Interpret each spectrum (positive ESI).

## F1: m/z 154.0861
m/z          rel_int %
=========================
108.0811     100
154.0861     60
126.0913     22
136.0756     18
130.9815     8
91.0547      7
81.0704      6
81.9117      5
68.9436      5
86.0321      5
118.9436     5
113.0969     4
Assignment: Composition C8H12NO2+; not identified further. (p = 1.00). Retention time: 600 s.
Assigned peaks: 81.0704 C6H9+ (C2H3NO2 lost) | 91.0547 C7H7+ (CH5NO2 lost) | 108.0811 C7H10N+ (CH2O2 lost) | 126.0913 C7H12NO+ (CO lost) | 136.0756 C8H10NO+ (H2O lost) | 154.0861 precursor

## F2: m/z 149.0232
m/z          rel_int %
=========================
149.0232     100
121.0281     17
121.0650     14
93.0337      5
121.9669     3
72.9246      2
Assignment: Composition C8H5O3+; not identified further. (p = 1.00). Retention time: 645 s.
Assigned peaks: 93.0337 C6H5O+ (C2O2 lost) | 121.0281 C7H5O2+ (CO lost) | 149.0232 precursor

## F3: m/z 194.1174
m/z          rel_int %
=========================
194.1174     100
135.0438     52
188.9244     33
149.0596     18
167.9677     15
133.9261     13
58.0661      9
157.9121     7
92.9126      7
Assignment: Composition C11H16NO2+; not identified further. (p = 0.99). Retention time: 816 s.
Assigned peaks: 58.0661 C3H8N+ | 135.0438 C8H7O2+ (C3H9N lost) | 149.0596 C9H9O2+ (C2H7N lost) | 194.1174 precursor
Candidates for C11H15NO2 [M+H]+, with the chance of each: 0.42 3,4-Methylenedioxy-N-methylamphetamine (MDMA), CNC(C)Cc1ccc2c(c1)OCO2 | 0.07 1,3-Benzodioxolylbutanamine, CCC(N)Cc1ccc2c(c1)OCO2 | 0.06 Lobivine, CN(C)CCc1ccc2c(c1)OCO2 | 0.04 3,4-Methylenedioxyphentermine, CC(C)(N)Cc1ccc2c(c1)OCO2 | 0.41 not listed

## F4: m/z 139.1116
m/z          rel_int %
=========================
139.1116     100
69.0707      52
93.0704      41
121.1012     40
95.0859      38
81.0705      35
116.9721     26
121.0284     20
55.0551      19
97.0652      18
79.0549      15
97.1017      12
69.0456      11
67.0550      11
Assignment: Composition C9H15O+; not identified further. (p = 1.00). Retention time: 820 s.
Assigned peaks: 55.0551 C4H7+ (C5H8O lost) | 67.0550 C5H7+ (C4H8O lost) | 69.0707 C5H9+ (C4H6O lost) | 79.0549 C6H7+ (C3H8O lost) | 81.0705 C6H9+ (C3H6O lost) | 93.0704 C7H9+ (C2H6O lost) | 95.0859 C7H11+ (C2H4O lost) | 97.0652 C6H9O+ (C3H6 lost) | 97.1017 C7H13+ (C2H2O lost) | 121.1012 C9H13+ (H2O lost) | 139.1116 precursor
Candidates for C9H14O [M+H]+, with the chance of each: 0.08 Trans,cis-2,6-Nonadienal, CCC=CCCC=CC=O | 0.92 not listed

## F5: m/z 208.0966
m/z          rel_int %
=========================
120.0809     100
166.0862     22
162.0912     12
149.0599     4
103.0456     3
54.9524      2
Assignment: C11H13NO3, seen as [M+H]+; assigned to N-acetylphenylalanine, CC(=O)NC(Cc1ccccc1)C(=O)O. Likely class: Carboxylic acids and derivatives. (p = 0.92). Retention time: 656 s.
Assigned peaks: 120.0809 C8H10N+ phenylalanine immonium | 162.0912 C10H12NO+ (CH2O2 lost) | 166.0862 C9H12NO2+ (C2H2O lost)
Candidates for C11H13NO3 [M+H]+, with the chance of each: 0.92 N-acetylphenylalanine, CC(=O)NC(Cc1ccccc1)C(=O)O | 0.08 not listed

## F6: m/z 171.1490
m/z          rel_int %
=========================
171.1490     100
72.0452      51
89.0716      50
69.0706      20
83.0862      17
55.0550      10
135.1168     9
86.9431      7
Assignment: Likely formula C9H18N2O ([M+H]+, ion C9H19N2O+). (p = 0.91). Retention time: 544 s.
Assigned peaks: 55.0550 C4H7+ | 69.0706 C5H9+ | 72.0452 C3H6NO+ (C6H13N lost) | 83.0862 C6H11+ (C3H8N2O lost) | 89.0716 C3H9N2O+ (C6H10 lost) | 171.1490 precursor
Candidates for C9H18N2O [M+H]+, with the chance of each: 0.49 3-Cyclohexyl-1,1-dimethylurea, CN(C)C(=O)NC1CCCCC1 | 0.51 not listed

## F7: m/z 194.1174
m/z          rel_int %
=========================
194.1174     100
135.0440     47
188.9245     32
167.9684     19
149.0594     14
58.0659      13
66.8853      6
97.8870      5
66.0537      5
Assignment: Composition C11H16NO2+; not identified further. (p = 0.99). Retention time: 850 s.
Assigned peaks: 58.0659 C3H8N+ | 135.0440 C8H7O2+ (C3H9N lost) | 149.0594 C9H9O2+ (C2H7N lost) | 194.1174 precursor
Candidates for C11H15NO2 [M+H]+, with the chance of each: 0.42 3,4-Methylenedioxy-N-methylamphetamine (MDMA), CNC(C)Cc1ccc2c(c1)OCO2 | 0.07 1,3-Benzodioxolylbutanamine, CCC(N)Cc1ccc2c(c1)OCO2 | 0.06 Lobivine, CN(C)CCc1ccc2c(c1)OCO2 | 0.04 3,4-Methylenedioxyphentermine, CC(C)(N)Cc1ccc2c(c1)OCO2 | 0.41 not listed

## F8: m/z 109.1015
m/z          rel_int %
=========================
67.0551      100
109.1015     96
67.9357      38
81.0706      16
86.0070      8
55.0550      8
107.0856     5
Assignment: Composition C8H13+; not identified further. (p = 1.00). Retention time: 801 s.
Assigned peaks: 55.0550 C4H7+ (C4H6 lost) | 67.0551 C5H7+ (C3H6 lost) | 81.0706 C6H9+ (C2H4 lost) | 109.1015 precursor

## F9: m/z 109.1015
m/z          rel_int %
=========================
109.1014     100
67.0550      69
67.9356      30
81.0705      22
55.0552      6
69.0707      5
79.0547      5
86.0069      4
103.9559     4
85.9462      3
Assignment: Composition C8H13+; not identified further. (p = 1.00). Retention time: 699 s.
Assigned peaks: 55.0552 C4H7+ (C4H6 lost) | 67.0550 C5H7+ (C3H6 lost) | 69.0707 C5H9+ (C3H4 lost) | 79.0547 C6H7+ (C2H6 lost) | 81.0705 C6H9+ (C2H4 lost) | 109.1014 precursor

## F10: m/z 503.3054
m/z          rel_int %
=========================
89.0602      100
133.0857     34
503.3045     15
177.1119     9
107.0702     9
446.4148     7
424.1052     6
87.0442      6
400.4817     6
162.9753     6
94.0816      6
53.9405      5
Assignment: C22H46O12, seen as [M+H]+; assigned to undecaethylene glycol, OCCOCCOCCOCCOCCOCCOCCOCCOCCOCCOCCO. Likely class: Organooxygen compounds. (p = 0.92). Retention time: 622 s.
Assigned peaks: 87.0442 C4H7O2+ | 89.0602 C4H9O2+ from *CCOCCO | 107.0702 C4H11O3+ from *OCCOCCO | 133.0857 C6H13O3+ from *CCOCCOCCO | 177.1119 C8H17O4+ from *CCOCCOCCOCCO | 503.3045 precursor
Candidates for C22H46O12 [M+H]+, with the chance of each: 0.92 undecaethylene glycol, OCCOCCOCCOCCOCCOCCOCCOCCOCCOCCOCCO | 0.08 not listed

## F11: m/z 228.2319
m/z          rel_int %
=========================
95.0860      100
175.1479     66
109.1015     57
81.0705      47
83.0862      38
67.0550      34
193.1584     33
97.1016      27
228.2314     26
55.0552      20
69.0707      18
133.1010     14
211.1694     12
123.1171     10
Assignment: Composition C14H30NO+; not identified further. (p = 0.97). Retention time: 1375 s.
Assigned peaks: 55.0552 C4H7+ | 67.0550 C5H7+ | 69.0707 C5H9+ | 81.0705 C6H9+ | 83.0862 C6H11+ | 95.0860 C7H11+ | 97.1016 C7H13+ | 109.1015 C8H13+ | 123.1171 C9H15+ | 228.2314 precursor

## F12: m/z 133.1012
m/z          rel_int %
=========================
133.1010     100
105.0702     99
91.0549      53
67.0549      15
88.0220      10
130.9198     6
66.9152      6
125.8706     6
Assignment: Composition C10H13+; not identified further. (p = 1.00). Retention time: 1175 s.
Assigned peaks: 67.0549 C5H7+ (C5H6 lost) | 91.0549 C7H7+ (C3H6 lost) | 105.0702 C8H9+ (C2H4 lost) | 133.1010 precursor

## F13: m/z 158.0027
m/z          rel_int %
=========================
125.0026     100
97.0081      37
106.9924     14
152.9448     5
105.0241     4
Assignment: No annotation. Retention time: 1326 s.

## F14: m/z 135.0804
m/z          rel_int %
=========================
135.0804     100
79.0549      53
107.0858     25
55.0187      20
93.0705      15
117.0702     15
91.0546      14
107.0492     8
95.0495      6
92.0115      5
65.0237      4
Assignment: Composition C9H11O+; not identified further. (p = 1.00). Retention time: 788 s.
Assigned peaks: 55.0187 C3H3O+ (C6H8 lost) | 79.0549 C6H7+ (C3H4O lost) | 91.0546 C7H7+ (C2H4O lost) | 93.0705 C7H9+ (C2H2O lost) | 95.0495 C6H7O+ (C3H4 lost) | 107.0492 C7H7O+ (C2H4 lost) | 107.0858 C8H11+ (CO lost) | 117.0702 C9H9+ (H2O lost) | 135.0804 precursor
Candidates for C9H12O2 [M+H-H2O]+, with the chance of each: 0.05 3a-hydroxy-5,6,7,7a-tetrahydro-4H-inden-1-one, O=C1C=CC2(O)CCCCC12 | 0.03 7-hydroxy-3a,4,5,6,7,7a-hexahydroinden-1-one, O=C1C=CC2CCCC(O)C12 | 0.03 3-(cyclohexen-1-yl)prop-2-enoic acid, O=C(O)C=CC1=CCCCC1 | 0.89 not listed

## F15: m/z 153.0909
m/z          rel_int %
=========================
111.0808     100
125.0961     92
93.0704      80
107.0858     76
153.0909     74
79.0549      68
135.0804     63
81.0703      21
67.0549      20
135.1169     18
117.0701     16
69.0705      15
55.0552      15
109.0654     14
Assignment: Composition C9H13O2+; not identified further. (p = 1.00). Retention time: 786 s.
Assigned peaks: 55.0552 C4H7+ (C5H6O2 lost) | 67.0549 C5H7+ (C4H6O2 lost) | 69.0705 C5H9+ (C4H4O2 lost) | 79.0549 C6H7+ (C3H6O2 lost) | 81.0703 C6H9+ (C3H4O2 lost) | 93.0704 C7H9+ (C2H4O2 lost) | 107.0858 C8H11+ (CH2O2 lost) | 109.0654 C7H9O+ (C2H4O lost) | 111.0808 C7H11O+ (C2H2O lost) | 117.0701 C9H9+ (2 H2O lost) | 125.0961 C8H13O+ (CO lost) | 135.0804 C9H11O+ (H2O lost) | 153.0909 precursor

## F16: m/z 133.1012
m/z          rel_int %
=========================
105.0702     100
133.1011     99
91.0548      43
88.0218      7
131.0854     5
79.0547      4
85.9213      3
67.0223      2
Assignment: Composition C10H13+; not identified further. (p = 1.00). Retention time: 1045 s.
Assigned peaks: 91.0548 C7H7+ (C3H6 lost) | 105.0702 C8H9+ (C2H4 lost) | 133.1011 precursor

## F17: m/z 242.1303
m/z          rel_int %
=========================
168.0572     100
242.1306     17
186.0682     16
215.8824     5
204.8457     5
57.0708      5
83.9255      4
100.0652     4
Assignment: C13H20ClNO, seen as [M+H]+; assigned to threo-Dihydrobupropion, CC(NC(C)(C)C)C(O)c1cccc(Cl)c1. Likely class: Benzene and substituted derivatives. (p = 0.96). Retention time: 807 s.
Assigned peaks: 57.0708 C4H9+ from *C(C)(C)C | 168.0572 C9H11ClN+ (C4H10O lost) | 186.0682 C9H13ClNO+ from *NC(C)C(O)c1cccc(Cl)c1 | 242.1306 precursor
Candidates for C13H20ClNO [M+H]+, with the chance of each: 0.96 threo-Dihydrobupropion, CC(NC(C)(C)C)C(O)c1cccc(Cl)c1 | 0.04 not listed

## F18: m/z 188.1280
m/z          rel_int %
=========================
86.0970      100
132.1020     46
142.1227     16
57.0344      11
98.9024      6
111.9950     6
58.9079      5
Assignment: Likely formula C9H17NO3 ([M+H]+, ion C9H18NO3+). Likely class: Carboxylic acids and derivatives. (p = 0.98). Retention time: 715 s.
Assigned peaks: 57.0344 C3H5O+ | 86.0970 C5H12N+ | 132.1020 C6H14NO2+ (C3H4O lost) | 142.1227 C8H16NO+ (CH2O2 lost)
Candidates for C9H17NO3 [M+H]+, with the chance of each: 0.21 4-methyl-2-(propanoylamino)pentanoic acid, CCC(=O)NC(CC(C)C)C(=O)O | 0.79 not listed

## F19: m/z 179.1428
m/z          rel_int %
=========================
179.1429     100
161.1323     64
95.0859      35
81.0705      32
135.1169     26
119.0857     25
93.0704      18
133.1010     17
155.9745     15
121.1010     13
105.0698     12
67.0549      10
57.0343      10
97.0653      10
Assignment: Composition C12H19O+; not identified further. (p = 1.00). Retention time: 1303 s.
Assigned peaks: 57.0343 C3H5O+ | 67.0549 C5H7+ | 81.0705 C6H9+ (C6H10O lost) | 93.0704 C7H9+ (C5H10O lost) | 95.0859 C7H11+ (C5H8O lost) | 97.0653 C6H9O+ (C6H10 lost) | 105.0698 C8H9+ (C4H10O lost) | 119.0857 C9H11+ (C3H8O lost) | 121.1010 C9H13+ (C3H6O lost) | 133.1010 C10H13+ (C2H6O lost) | 135.1169 C10H15+ (C2H4O lost) | 161.1323 C12H17+ (H2O lost) | 179.1429 precursor

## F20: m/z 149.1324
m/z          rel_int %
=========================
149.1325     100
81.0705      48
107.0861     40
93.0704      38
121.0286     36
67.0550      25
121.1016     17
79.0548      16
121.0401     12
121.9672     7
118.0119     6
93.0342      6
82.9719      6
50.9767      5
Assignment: Composition C11H17+; not identified further. (p = 1.00). Retention time: 1183 s.
Assigned peaks: 67.0550 C5H7+ (C6H10 lost) | 79.0548 C6H7+ (C5H10 lost) | 81.0705 C6H9+ (C5H8 lost) | 93.0704 C7H9+ (C4H8 lost) | 107.0861 C8H11+ (C3H6 lost) | 121.1016 C9H13+ (C2H4 lost) | 149.1325 precursor

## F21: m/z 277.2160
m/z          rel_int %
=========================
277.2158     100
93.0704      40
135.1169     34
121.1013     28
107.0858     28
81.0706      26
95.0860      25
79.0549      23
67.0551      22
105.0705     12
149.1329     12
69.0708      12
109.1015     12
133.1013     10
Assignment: Composition C18H29O2+; not identified further. Likely class: Fatty Acyls. (p = 1.00). Retention time: 1382 s.
Assigned peaks: 67.0551 C5H7+ | 69.0708 C5H9+ | 79.0549 C6H7+ | 81.0706 C6H9+ | 93.0704 C7H9+ | 95.0860 C7H11+ | 105.0705 C8H9+ | 107.0858 C8H11+ | 109.1015 C8H13+ | 121.1013 C9H13+ | 133.1013 C10H13+ | 135.1169 C10H15+ | 149.1329 C11H17+ | 277.2158 precursor

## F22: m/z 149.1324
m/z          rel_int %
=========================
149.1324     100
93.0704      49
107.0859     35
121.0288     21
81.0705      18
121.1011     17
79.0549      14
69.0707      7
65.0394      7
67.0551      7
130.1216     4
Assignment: Composition C11H17+; not identified further. (p = 1.00). Retention time: 1152 s.
Assigned peaks: 65.0394 C5H5+ (C6H12 lost) | 67.0551 C5H7+ (C6H10 lost) | 69.0707 C5H9+ (C6H8 lost) | 79.0549 C6H7+ (C5H10 lost) | 81.0705 C6H9+ (C5H8 lost) | 93.0704 C7H9+ (C4H8 lost) | 107.0859 C8H11+ (C3H6 lost) | 121.1011 C9H13+ (C2H4 lost) | 149.1324 precursor

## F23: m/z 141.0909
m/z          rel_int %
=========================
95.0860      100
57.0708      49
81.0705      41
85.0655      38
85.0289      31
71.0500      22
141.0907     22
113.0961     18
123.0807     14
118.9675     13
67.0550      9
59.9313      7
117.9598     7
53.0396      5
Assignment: Composition C8H13O2+; not identified further. (p = 1.00). Retention time: 842 s.
Assigned peaks: 53.0396 C4H5+ (C4H8O2 lost) | 57.0708 C4H9+ (C4H4O2 lost) | 67.0550 C5H7+ (C3H6O2 lost) | 71.0500 C4H7O+ (C4H6O lost) | 81.0705 C6H9+ (C2H4O2 lost) | 85.0289 C4H5O2+ (C4H8 lost) | 85.0655 C5H9O+ (C3H4O lost) | 95.0860 C7H11+ (CH2O2 lost) | 113.0961 C7H13O+ (CO lost) | 123.0807 C8H11O+ (H2O lost) | 141.0907 precursor
Candidates for C8H14O3 [M+H-H2O]+, with the chance of each: 0.32 4-keto-n-caprylic acid, CCCCC(=O)CCC(=O)O | 0.68 not listed

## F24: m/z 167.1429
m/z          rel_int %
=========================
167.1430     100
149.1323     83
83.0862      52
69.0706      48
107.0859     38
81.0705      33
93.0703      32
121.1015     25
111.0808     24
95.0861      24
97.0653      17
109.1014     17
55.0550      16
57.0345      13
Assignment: Composition C11H19O+; not identified further. (p = 1.00). Retention time: 1151 s.
Assigned peaks: 55.0550 C4H7+ | 57.0345 C3H5O+ | 69.0706 C5H9+ (C6H10O lost) | 81.0705 C6H9+ (C5H10O lost) | 83.0862 C6H11+ (C5H8O lost) | 93.0703 C7H9+ (C4H10O lost) | 95.0861 C7H11+ (C4H8O lost) | 97.0653 C6H9O+ (C5H10 lost) | 107.0859 C8H11+ (C3H8O lost) | 109.1014 C8H13+ (C3H6O lost) | 111.0808 C7H11O+ (C4H8 lost) | 121.1015 C9H13+ (C2H6O lost) | 149.1323 C11H17+ (H2O lost) | 167.1430 precursor

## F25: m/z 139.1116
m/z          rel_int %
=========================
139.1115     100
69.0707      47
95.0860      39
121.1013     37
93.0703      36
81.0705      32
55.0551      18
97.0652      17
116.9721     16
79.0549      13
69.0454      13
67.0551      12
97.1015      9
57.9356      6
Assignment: Composition C9H15O+; not identified further. (p = 1.00). Retention time: 945 s.
Assigned peaks: 55.0551 C4H7+ (C5H8O lost) | 67.0551 C5H7+ (C4H8O lost) | 69.0707 C5H9+ (C4H6O lost) | 79.0549 C6H7+ (C3H8O lost) | 81.0705 C6H9+ (C3H6O lost) | 93.0703 C7H9+ (C2H6O lost) | 95.0860 C7H11+ (C2H4O lost) | 97.0652 C6H9O+ (C3H6 lost) | 97.1015 C7H13+ (C2H2O lost) | 121.1013 C9H13+ (H2O lost) | 139.1115 precursor

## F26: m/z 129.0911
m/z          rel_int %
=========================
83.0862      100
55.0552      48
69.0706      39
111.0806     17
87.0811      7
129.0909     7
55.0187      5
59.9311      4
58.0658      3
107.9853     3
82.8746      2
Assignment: Likely formula C7H12O2 ([M+H]+, ion C7H13O2+). Likely class: Lactones. (p = 0.94). Retention time: 623 s.
Assigned peaks: 55.0187 C3H3O+ (C4H10O lost) | 55.0552 C4H7+ (C3H6O2 lost) | 69.0706 C5H9+ (C2H4O2 lost) | 83.0862 C6H11+ (CH2O2 lost) | 87.0811 C5H11O+ (C2H2O lost) | 111.0806 C7H11O+ (H2O lost) | 129.0909 precursor
Candidates for C7H12O2 [M+H]+, with the chance of each: 0.04 CCC1CCCC(=O)O1 | 0.04 4-butan-2-yloxetan-2-one, CCC(C)C1CC(=O)O1 | 0.04 CC1CCC(=O)OC1C | 0.88 not listed

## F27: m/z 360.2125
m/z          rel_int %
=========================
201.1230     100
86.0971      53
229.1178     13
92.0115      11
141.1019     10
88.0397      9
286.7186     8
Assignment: Likely formula C16H29N3O6 ([M+H]+, ion C16H30N3O6+). Likely class: Polypeptides. (p = 0.98). Retention time: 625 s.
Assigned peaks: 86.0971 C5H12N+ | 88.0397 C3H6NO2+ | 141.1019 C7H13N2O+ | 201.1230 C9H17N2O3+

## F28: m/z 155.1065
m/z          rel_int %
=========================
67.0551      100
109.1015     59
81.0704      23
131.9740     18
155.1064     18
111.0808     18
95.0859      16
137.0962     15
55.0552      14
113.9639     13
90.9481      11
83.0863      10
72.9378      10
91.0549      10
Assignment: Likely formula C9H14O2 ([M+H]+, ion C9H15O2+). (p = 0.90). Retention time: 1184 s.
Assigned peaks: 55.0552 C4H7+ | 67.0551 C5H7+ (C4H8O2 lost) | 81.0704 C6H9+ (C3H6O2 lost) | 83.0863 C6H11+ (C3H4O2 lost) | 91.0549 C7H7+ (C2H8O2 lost) | 95.0859 C7H11+ (C2H4O2 lost) | 109.1015 C8H13+ (CH2O2 lost) | 111.0808 C7H11O+ (C2H4O lost) | 137.0962 C9H13O+ (H2O lost) | 155.1064 precursor

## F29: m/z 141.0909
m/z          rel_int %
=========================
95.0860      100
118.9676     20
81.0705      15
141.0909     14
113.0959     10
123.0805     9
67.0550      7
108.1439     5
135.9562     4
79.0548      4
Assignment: Composition C8H13O2+; not identified further. (p = 1.00). Retention time: 659 s.
Assigned peaks: 67.0550 C5H7+ (C3H6O2 lost) | 81.0705 C6H9+ (C2H4O2 lost) | 95.0860 C7H11+ (CH2O2 lost) | 113.0959 C7H13O+ (CO lost) | 123.0805 C8H11O+ (H2O lost) | 141.0909 precursor
Candidates, with the chance of each: 0.09 5-Oxooctanoic acid, CCCC(=O)CCCC(=O)O as [M+H-H2O]+ | 0.04 4-methyl-5-propyl-3H-furan-2-one, CCCC1=C(C)CC(=O)O1 as [M+H]+ | 0.04 2,2,4,4-Tetramethylcyclobutanedione, CC1(C)C(=O)C(C)(C)C1=O as [M+H]+ | 0.83 not listed

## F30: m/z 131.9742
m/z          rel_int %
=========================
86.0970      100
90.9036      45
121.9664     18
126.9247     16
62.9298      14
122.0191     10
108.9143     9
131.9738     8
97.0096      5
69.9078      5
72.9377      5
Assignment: No annotation. Retention time: 652 s.

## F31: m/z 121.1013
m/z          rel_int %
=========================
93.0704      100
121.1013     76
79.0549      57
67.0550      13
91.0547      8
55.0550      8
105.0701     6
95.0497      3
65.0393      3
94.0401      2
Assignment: Composition C9H13+; not identified further. Possibly formed in the source. (p = 1.00). Retention time: 822 s.
Assigned peaks: 55.0550 C4H7+ (C5H6 lost) | 67.0550 C5H7+ (C4H6 lost) | 79.0549 C6H7+ (C3H6 lost) | 91.0547 C7H7+ (C2H6 lost) | 93.0704 C7H9+ (C2H4 lost) | 105.0701 C8H9+ (CH4 lost) | 121.1013 precursor

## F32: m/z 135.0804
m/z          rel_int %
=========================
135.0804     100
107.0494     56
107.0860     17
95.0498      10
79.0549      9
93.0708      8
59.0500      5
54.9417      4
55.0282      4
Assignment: Composition C9H11O+; not identified further. Likely class: Phenol ethers. (p = 1.00). Retention time: 1278 s.
Assigned peaks: 59.0500 C3H7O+ (C6H4 lost) | 79.0549 C6H7+ (C3H4O lost) | 93.0708 C7H9+ (C2H2O lost) | 95.0498 C6H7O+ (C3H4 lost) | 107.0494 C7H7O+ (C2H4 lost) | 107.0860 C8H11+ (CO lost) | 135.0804 precursor

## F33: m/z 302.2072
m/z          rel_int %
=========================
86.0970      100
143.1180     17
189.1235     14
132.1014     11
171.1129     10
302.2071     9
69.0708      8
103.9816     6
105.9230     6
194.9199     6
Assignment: Likely formula C14H27N3O4 ([M+H]+, ion C14H28N3O4+). (p = 0.96). Retention time: 572 s.
Assigned peaks: 69.0708 C5H9+ | 86.0970 C5H12N+ | 132.1014 C6H14NO2+ | 143.1180 C7H15N2O+ | 171.1129 C8H15N2O2+ | 189.1235 C8H17N2O3+ | 302.2071 precursor
Candidates for C14H27N3O4 [M+H]+, with the chance of each: 0.13 CC(C)CC(N)C(=O)NCC(=O)NC(CC(C)C)C(=O)O | 0.08 Leu-Gly-Ile, CCC(C)C(NC(=O)CNC(=O)C(N)CC(C)C)C(=O)O | 0.07 Ile-Gly-Leu, CCC(C)C(N)C(=O)NCC(=O)NC(CC(C)C)C(=O)O | 0.05 Ile-Gly-Ile, CCC(C)C(N)C(=O)NCC(=O)NC(C(=O)O)C(C)CC | 0.67 not listed

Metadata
Instrument: Q Exactive
This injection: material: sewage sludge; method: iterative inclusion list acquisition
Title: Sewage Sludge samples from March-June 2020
